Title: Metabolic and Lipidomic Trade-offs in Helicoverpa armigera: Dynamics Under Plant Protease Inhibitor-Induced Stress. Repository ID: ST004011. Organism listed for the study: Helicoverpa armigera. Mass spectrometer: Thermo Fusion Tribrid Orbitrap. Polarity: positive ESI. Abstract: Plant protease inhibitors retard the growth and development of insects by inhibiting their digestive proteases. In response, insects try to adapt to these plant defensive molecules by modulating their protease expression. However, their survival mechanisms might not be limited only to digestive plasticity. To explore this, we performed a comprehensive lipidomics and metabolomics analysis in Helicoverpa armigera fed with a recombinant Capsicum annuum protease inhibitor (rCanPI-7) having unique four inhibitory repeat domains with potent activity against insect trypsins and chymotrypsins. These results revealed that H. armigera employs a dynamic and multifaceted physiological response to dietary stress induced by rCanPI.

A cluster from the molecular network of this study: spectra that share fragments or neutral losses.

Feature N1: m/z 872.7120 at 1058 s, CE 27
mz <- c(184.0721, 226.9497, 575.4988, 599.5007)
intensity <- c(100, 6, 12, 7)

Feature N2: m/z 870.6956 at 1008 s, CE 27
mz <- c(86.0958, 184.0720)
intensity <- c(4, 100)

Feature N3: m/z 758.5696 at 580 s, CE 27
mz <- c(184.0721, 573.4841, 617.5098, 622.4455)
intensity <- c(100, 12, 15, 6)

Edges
N3 to N2: +112.1260, +C8H16
N2 to N1: +2.0164, +H2

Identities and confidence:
N3: Main product ions: 617.5098 C39H69O5+, 573.4841 C37H65O4+, 184.0721 C5H15NO4P+. Level 3: PC 34:2 | C42H80NO8P | [M+H]+.
N2: Lipid: PC 42:2 (C50H96NO8P, [M+H]+).
N1: PC 42:1, C50H98NO8P, [M+H]+; phosphatidylcholine by its class-specific fragments. Only the total of carbons and double bonds is known.
